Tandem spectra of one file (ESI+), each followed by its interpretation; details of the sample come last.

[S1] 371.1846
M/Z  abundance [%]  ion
81.0697  4  C6H9+
95.0854  4  C7H11+
107.0853  5  C8H11+
135.0802  9  C9H11O+
147.0648  4  C6H11O4+
153.0543  65  C8H9O3+
201.1270  6  C14H17O+ (C8H10O4 lost)
210.1485  4
216.0652  5
219.1375  7  C14H19O2+ (C8H8O3 lost)
335.1632  6  C22H23O3+ (2 H2O lost)
353.1741  4  C22H25O4+ (H2O lost)
354.2066  7
371.1843  100  C22H27O5+ precursor
-> Ion formula C22H27O5+; adduct and structure open. Observed at 4.8 min.

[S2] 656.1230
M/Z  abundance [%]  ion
231.0284  11  C12H7O5+
233.0440  19  C12H9O5+
243.0284  16  C13H7O5+
257.0440  8  C14H9O5+
259.0233  10  C13H7O6+
259.0593  38  C14H11O5+
261.0389  10  C13H9O6+
275.0545  10  C14H11O6+
285.0387  34  C15H9O6+
287.0186  18
303.0492  100  C15H11O7+
304.0525  8
517.0754  15  C27H17O11+ (C3H9NO5 lost)
589.0601  14  C29H17O14+ (CH9NO2 lost)
-> Formula C30H22O16 ([M+NH4]+), rings plus double bonds: 20. No structure assigned. Observed at 4.8 min.

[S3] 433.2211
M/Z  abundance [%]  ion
99.0439  8  C5H7O2+
119.0853  6  C9H11+
135.0802  5  C9H11O+
143.0853  10  C11H11+
153.0543  77  C8H9O3+
171.0800  13  C12H11O+
203.1426  16  C14H19O+
229.1581  5  C16H21O+
239.1426  6  C17H19O+ (C7H14O6 lost)
257.1531  36  C17H21O2+ (C7H12O5 lost)
269.1166  9  C17H17O3+ (C7H16O4 lost)
355.1895  8  C22H27O4+ (C2H6O3 lost)
373.2000  10  C22H29O5+ (C2H4O2 lost)
433.2209  100  C24H33O7+ precursor
-> Likely formula C24H32O7 ([M+H]+, ion C24H33O7+). Observed at 4.9 min.

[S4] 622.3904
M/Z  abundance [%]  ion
110.0711  100  C5H8N3+
164.1180  15  C9H14N3+
170.1900  13  C11H24N+
179.0924  10  C8H11N4O+
197.1031  17  C8H13N4O2+
207.0873  8  C9H11N4O2+
209.1394  17  C10H17N4O+
225.0979  50  C9H13N4O3+
237.1342  16  C11H17N4O2+
302.1606  9  C15H20N5O2+
324.1659  13  C14H22N5O4+
407.2027  10  C18H27N6O5+
604.3824  10  C30H50N7O6+ (H2O lost)
622.3906  77  C30H52N7O7+ precursor
-> Ion formula C30H52N7O7+; adduct and structure open. Class: Carboxylic acids and derivatives. Observed at 4.9 min.

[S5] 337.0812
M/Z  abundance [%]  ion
132.0442  69  C8H6NO+
150.0547  24  C8H8NO2+ (C10H5NO3 lost)
160.0390  26  C9H6NO2+ (C9H7NO3 lost)
178.0495  100  C9H8NO3+ (C9H5NO2 lost)
179.0530  5
240.9663  3
263.0810  5  C16H11N2O2+ (C2H2O3 lost)
291.0759  10  C17H11N2O3+ (CH2O2 lost)
293.0914  12  C17H13N2O3+ (CO2 lost)
309.0863  13  C17H13N2O4+ (CO lost)
319.0706  50  C18H11N2O4+ (H2O lost)
320.0740  6
337.0809  30  C18H13N2O5+ precursor
-> Ion formula C18H13N2O5+; adduct and structure open. Observed at 4.9 min.

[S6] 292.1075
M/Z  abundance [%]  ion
146.0235  7
146.0597  100  C9H8NO+ (C8H6N2O lost)
147.0633  5
153.0542  4
233.0703  6  C15H9N2O+ (C2H5NO lost)
235.0860  4  C15H11N2O+ (C2H3NO lost)
249.0653  6  C15H9N2O2+ (C2H5N lost)
251.0810  6  C15H11N2O2+ (C2H3N lost)
261.0653  27  C16H9N2O2+ (CH5N lost)
292.1073  90  C17H14N3O2+ precursor
-> Ion formula C17H14N3O2+; adduct and structure open. Observed at 4.9 min.

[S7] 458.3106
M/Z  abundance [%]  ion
67.0542  57  C5H7+
81.0697  66  C6H9+
93.0697  26  C7H9+
95.0853  68  C7H11+
97.1010  25  C7H13+
107.0853  30  C8H11+
109.1010  100  C8H13+
121.1009  33  C9H13+
135.1166  27  C10H15+
253.2157  85  C16H29O2+
369.2414  56  C24H33O3+ (H11NO4 lost)
387.2522  48  C24H35O4+ (H9NO3 lost)
405.2626  60  C24H37O5+ (2 H2O + NH3 lost)
423.2737  28  C24H39O6+ (H2O + NH3 lost)
-> Likely formula C24H40O7 ([M+NH4]+, ion C24H44NO7+). Observed at 5.0 min.

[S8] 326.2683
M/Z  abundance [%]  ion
81.0697  26  C6H9+
95.0853  53  C7H11+
107.0853  24  C8H11+
109.1010  41  C8H13+
120.0806  33  C8H10N+
121.1010  27  C9H13+
123.1166  100  C9H15+
135.1166  23  C10H15+ (C9H21NO3 lost)
161.1322  16  C12H17+ (C7H19NO3 lost)
231.2103  19  C17H27+ (C2H9NO3 lost)
281.1279  55
291.2304  23  C19H31O2+ (H2O + NH3 lost)
308.2575  36  C19H34NO2+ (H2O lost)
326.2681  43  C19H36NO3+ precursor
-> Ion formula C19H36NO3+; adduct and structure open. Observed at 5.0 min.

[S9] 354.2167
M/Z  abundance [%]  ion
69.0698  8  C5H9+
130.0649  89  C9H8N+
131.0683  5
132.0805  4  C9H10N+
144.0805  23
198.1273  100  C14H16N+ (C7H12N2O2 lost)
199.1307  9
286.1544  28  C16H20N3O2+ (C5H8 lost)
287.1576  3
298.1542  27  C17H20N3O2+ (C4H8 lost)
299.1573  3
354.2168  4  C21H28N3O2+ precursor
-> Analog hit: Tryprostatin B | CC(C)=CCc1[nH]c2ccccc2c1CC1NC(=O)C2CCCN2C1=O | [M+H]+ | delta +2.0157 | +H2. 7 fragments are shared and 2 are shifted. Ion C21H28N3O2+, neutral C21H27N3O2. Reads as two more hydrogens (a reduced form). Treat the relationship as a lead only. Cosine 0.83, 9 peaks. Observed at 5.0 min.

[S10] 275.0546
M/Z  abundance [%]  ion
153.0543  18
187.0385  12  C11H7O3+ (C3H4O3 lost)
216.0410  5
217.0487  4
243.0282  97  C13H7O5+ (CH4O lost)
244.0316  8
247.0597  10  C13H11O5+ (CO lost)
260.0309  25  C13H8O6+•
275.0545  100  C14H11O6+ precursor
-> Ion formula C14H11O6+; adduct and structure open. Observed at 5.0 min.

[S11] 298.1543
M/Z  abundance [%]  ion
127.0863  6  C6H11N2O+ (C11H9NO lost)
130.0649  7  C9H8N+ (C8H12N2O2 lost)
143.0727  61  C10H9N+•
144.0804  100  C10H10N+ (C7H10N2O2 lost)
145.0838  6
155.0811  4
170.0834  3
171.0912  27  C11H11N2+ (C6H9NO2 lost)
199.0862  7  C12H11N2O+ (C5H9NO lost)
298.1541  93  C17H20N3O2+ precursor
-> Ion formula C17H20N3O2+; adduct and structure open. Class: Indoles and derivatives. Observed at 5.0 min.

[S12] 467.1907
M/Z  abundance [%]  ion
81.0697  6  C6H9+
99.0439  33  C5H7O2+
125.0595  19  C7H9O2+
193.0856  7  C11H13O3+
195.1012  9  C11H15O3+
235.0965  7  C13H15O4+
235.1320  7  C14H19O3+
249.1117  100  C14H17O4+
250.1149  9
263.1271  6  C15H19O4+
291.1219  5  C16H19O5+ (C7H12O5 lost)
323.1482  22  C17H23O6+ (C6H8O4 lost)
341.1586  19  C17H25O7+ (C6H6O3 lost)
451.1639  6
-> Ion formula C23H31O10+; adduct and structure open. Observed at 5.1 min.

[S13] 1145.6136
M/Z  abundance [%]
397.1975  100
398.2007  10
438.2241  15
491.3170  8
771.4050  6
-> No confident match or formula. Observed at 5.1 min.

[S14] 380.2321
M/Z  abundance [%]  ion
69.0699  11  C5H9+
86.0962  3  C5H12N+
130.0649  9  C9H8N+
143.0728  3
144.0805  14  C10H10N+
145.0755  7  C9H9N2+
171.0913  13  C11H11N2+
199.0863  22  C12H11N2O+ (C11H19NO lost)
284.1752  10  C17H22N3O+ (C6H8O lost)
310.1544  7  C18H20N3O2+ (C5H10 lost)
311.1608  3
312.1698  72  C18H22N3O2+ (C5H8 lost)
313.1732  8
380.2322  100  C23H30N3O2+ precursor
-> Likely formula C23H29N3O2 ([M+H]+, ion C23H30N3O2+). Observed at 5.1 min.

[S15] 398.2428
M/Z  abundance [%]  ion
130.0649  69  C9H8N+
132.0806  12  C9H10N+
144.0805  15  C10H10N+
146.0598  12  C9H8NO+
198.1274  52  C14H16N+
254.0918  15  C14H12N3O2+ (C9H20O lost)
298.1543  26  C17H20N3O2+ (C6H12O lost)
300.1698  16  C17H22N3O2+ (C6H10O lost)
310.1542  24  C18H20N3O2+ (C5H12O lost)
311.1616  23  C18H21N3O2+•
312.1697  52  C18H22N3O2+ (C5H10O lost)
368.2321  13  C22H30N3O2+ (CH2O lost)
380.2322  100  C23H30N3O2+ (H2O lost)
381.2356  15
-> Ion formula C23H32N3O3+; adduct and structure open. Observed at 5.1 min.

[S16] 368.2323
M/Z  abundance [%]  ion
69.0698  8  C5H9+
120.0806  9  C8H10N+
130.0649  88  C9H8N+
132.0441  17  C8H6NO+
144.0805  22  C10H10N+
160.0390  7  C9H6NO2+
178.0496  13
198.1274  100  C14H16N+ (C8H14N2O2 lost)
199.1308  10
249.0654  19
300.1700  29  C17H22N3O2+ (C5H8 lost)
312.1699  25  C18H22N3O2+ (C4H8 lost)
321.0861  7
368.2312  13  C22H30N3O2+ precursor
-> Likely formula C22H29N3O2 ([M+H]+, ion C22H30N3O2+). Observed at 5.1 min.
Structure candidates for C22H29N3O2 [M+H]+, most likely first: CC(C)=CCC12CC3C(=O)NC(CC(C)C)C(=O)N3C1Nc1ccccc12, p=11%; Brevicompanine B, C=CC(C)(C)C12CC3C(=O)NC(CC(C)C)C(=O)N3C1Nc1ccccc12, p=7%; CC(C)=CCn1cc(CC2NC(=O)C(CC(C)C)NC2=O)c2ccccc21 (in silico), p=5%; CC(C)=CCc1[nH]c2ccccc2c1CC1NC(=O)C(CC(C)C)NC1=O, p=5%; other, p=72%

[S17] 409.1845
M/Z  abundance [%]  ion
99.0439  43  C5H7O2+
111.0803  85  C7H11O+
125.0595  33  C7H9O2+
137.0959  67  C9H13O+
157.0493  25  C7H9O4+
206.0936  35  C12H14O3+•
221.1167  24  C13H17O3+ (C8H12O5 lost)
249.1116  100  C14H17O4+ (C7H12O4 lost)
263.1273  64  C15H19O4+ (C6H10O4 lost)
267.1221  27  C14H19O5+ (C7H10O3 lost)
331.1531  27  C19H23O5+ (C2H6O3 lost)
355.1531  34  C21H23O5+ (3 H2O lost)
373.1638  82  C21H25O6+ (2 H2O lost)
391.1742  34  C21H27O7+ (H2O lost)
-> Likely formula C21H28O8 ([M+H]+, ion C21H29O8+). Observed at 5.1 min.

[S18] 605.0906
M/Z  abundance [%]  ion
215.0334  58  C12H7O4+
231.0284  46  C12H7O5+
243.0283  100  C13H7O5+
244.0331  11
247.0596  25  C13H11O5+
259.0596  14  C14H11O5+
261.0389  12  C13H9O6+
275.0545  72  C14H11O6+
287.0545  17  C15H11O6+
301.0332  13  C15H9O7+
303.0490  76  C15H11O7+
485.0483  12
527.0598  15  C28H15O11+ (C2H6O3 lost)
605.0878  11  C30H21O14+ precursor
-> Ion formula C30H21O14+; adduct and structure open. Observed at 5.1 min.

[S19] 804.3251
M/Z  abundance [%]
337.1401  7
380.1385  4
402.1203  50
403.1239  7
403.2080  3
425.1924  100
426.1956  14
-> Unassigned. Observed at 5.2 min.

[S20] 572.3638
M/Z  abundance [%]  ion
72.0807  84  C4H10N+
74.0599  19  C3H8NO+
159.1125  27  C7H15N2O2+
170.1900  100  C11H24N+
175.0710  24  C6H11N2O4+
183.1125  20  C9H15N2O2+
201.1230  18  C9H17N2O3+
256.1287  23  C11H18N3O4+
270.1443  22  C12H20N3O4+
271.2375  91  C15H31N2O2+
299.2321  31  C16H31N2O3+
357.1759  38  C15H25N4O6+
536.3433  15  C27H46N5O6+ (2 H2O lost)
554.3531  16  C27H48N5O7+ (H2O lost)
-> Likely formula C27H49N5O8 ([M+H]+, ion C27H50N5O8+). Observed at 5.3 min.

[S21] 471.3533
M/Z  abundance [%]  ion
72.0807  23  C4H10N+
84.0442  35  C4H6NO+
132.0442  6  C8H6NO+
143.0813  21  C6H11N2O2+
171.0760  100  C7H11N2O3+
184.2057  9  C12H26N+
202.2162  86  C12H28NO+
203.2197  6
212.2004  5  C13H26NO+
270.1444  11  C12H20N3O4+
283.2738  11  C17H35N2O+ (C7H12N2O4 lost)
301.2842  46  C17H37N2O2+ (C7H10N2O3 lost)
302.2875  5
453.3425  6  C24H45N4O4+ (H2O lost)
-> Tentative composition C24H47N4O5+. Another ion of the same compound would help confirm this. Observed at 5.3 min.

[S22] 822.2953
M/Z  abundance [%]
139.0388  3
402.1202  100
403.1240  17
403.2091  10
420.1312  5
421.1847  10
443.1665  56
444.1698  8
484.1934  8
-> Not annotated. Observed at 5.3 min.

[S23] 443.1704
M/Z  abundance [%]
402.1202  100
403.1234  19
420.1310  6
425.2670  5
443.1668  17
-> Unknown. Observed at 5.3 min.

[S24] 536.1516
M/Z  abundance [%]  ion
132.0441  90  C8H6NO+
150.0547  16  C8H8NO2+
160.0390  91  C9H6NO2+
178.0495  100  C9H8NO3+
303.0757  54  C12H17NO6S+•
304.0822  15  C16H18NOS2+
321.0861  62  C18H13N2O4+
323.0842  21  C18H15N2O2S+
337.1173  34  C19H17N2O4+ (C5H13NO3S2 lost)
363.0967  50  C21H19N2S2+ (C3H11NO7 lost)
364.1023  13
381.1071  43
383.1050  41  C20H19N2O4S+ (C4H11NO3S lost)
411.0999  54  C21H19N2O5S+ (C3H11NO2S lost)
-> Likely formula C24H26N2O7S2 ([M+NH4]+, ion C24H30N3O7S2+). Class: Carboxylic acids and derivatives. Observed at 5.3 min.
Structure candidates for C24H26N2O7S2 [M+NH4]+, most likely first: CSC12CC3=CC=CC(OC(C)=O)C3N1C(=O)C1(SC)CC3=COC=CC(OC(C)=O)C3N1C2=O, p=48%; other, p=52%

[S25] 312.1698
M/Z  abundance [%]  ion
130.0649  6  C9H8N+ (C9H14N2O2 lost)
141.1020  6  C7H13N2O+ (C11H9NO lost)
143.0727  56  C10H9N+•
144.0804  100  C10H10N+ (C8H12N2O2 lost)
145.0837  5
169.0968  5  C8H13N2O2+ (C10H9N lost)
171.0912  28  C11H11N2+ (C7H11NO2 lost)
199.0862  6  C12H11N2O+ (C6H11NO lost)
312.1697  78  C18H22N3O2+ precursor
-> Ion formula C18H22N3O2+; adduct and structure open. Class: Indoles and derivatives. Observed at 5.3 min.

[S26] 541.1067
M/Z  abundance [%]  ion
132.0441  58  C8H6NO+
150.0547  12  C8H8NO2+
160.0390  66  C9H6NO2+
178.0495  70  C9H8NO3+
303.0757  100  C18H11N2O3+
304.0822  35
323.0838  17
325.0573  18
327.0732  11  C18H12N2NaO3+
351.0789  12
373.0608  36  C19H14N2NaO3S+ (C5H12O4S lost)
421.0638  30  C20H18N2NaO3S2+ (C4H8O4 lost)
481.0855  15  C22H22N2NaO5S2+ (C2H4O2 lost)
541.1063  89  C24H26N2NaO7S2+ precursor
-> Likely formula C24H26N2O7S2 ([M+Na]+, ion C24H26N2NaO7S2+). Class: Carboxylic acids and derivatives. Another ion of the same compound would help confirm this. Observed at 5.3 min.

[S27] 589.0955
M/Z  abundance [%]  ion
189.0542  5  C11H9O3+
215.0334  7  C12H7O4+
216.0409  5
217.0490  13  C12H9O4+
231.0282  12  C12H7O5+
243.0282  7  C13H7O5+
244.0358  5
247.0595  53  C13H11O5+
259.0594  100  C14H11O5+
260.0627  8
275.0544  13  C14H11O6+
313.0334  16  C16H9O7+
331.0437  7  C16H11O8+
571.0854  6  C30H19O12+ (H2O lost)
-> Ion formula C30H21O13+; adduct and structure open. Class: Naphthopyrans. Observed at 5.3 min.

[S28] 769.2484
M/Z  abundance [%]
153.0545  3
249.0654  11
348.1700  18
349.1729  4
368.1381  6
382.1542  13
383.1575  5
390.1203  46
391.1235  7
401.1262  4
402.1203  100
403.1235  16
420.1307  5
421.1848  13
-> No annotation. Observed at 5.4 min.

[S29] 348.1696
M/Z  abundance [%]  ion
100.1119  7  C6H14N+
146.0234  1
221.0699  1
249.0653  26  C15H9N2O2+ (C6H13N lost)
250.0687  2
262.0732  6  C16H10N2O2+•
263.0807  9  C16H11N2O2+ (C5H11N lost)
275.0812  1  C17H11N2O2+ (C4H11N lost)
291.1486  2  C19H19N2O+ (C2H3NO lost)
299.1172  3  C20H15N2O+ (CH7NO lost)
307.0593  1
317.1276  28  C20H17N2O2+ (CH5N lost)
318.1309  3
348.1696  100  C21H22N3O2+ precursor
-> Likely formula C21H21N3O2 ([M+H]+, ion C21H22N3O2+). Class: Pyrimidodiazepines. Observed at 5.4 min.
Structure candidates for C21H21N3O2 [M+H]+, most likely first: CC(C)CC1c2nc3ccccc3c(=O)n2-c2ccccc2C(=O)N1C (in silico), p=11%; other, p=89%

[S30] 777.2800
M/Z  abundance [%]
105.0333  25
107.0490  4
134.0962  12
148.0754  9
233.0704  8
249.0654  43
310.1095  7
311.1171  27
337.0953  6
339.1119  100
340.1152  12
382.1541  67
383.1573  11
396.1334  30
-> No annotation. Observed at 5.4 min.

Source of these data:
Study organism: Alternaria
Instrument: Q Exactive
Preparation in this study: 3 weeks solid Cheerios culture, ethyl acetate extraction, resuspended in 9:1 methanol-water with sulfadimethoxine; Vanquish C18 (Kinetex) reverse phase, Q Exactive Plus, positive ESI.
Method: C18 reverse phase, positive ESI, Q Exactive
Material: fungal culture extract
Extract: ethyl acetate
Time: 3 weeks
Dataset: Chemical and Genetic Fungal Diversity
MassIVE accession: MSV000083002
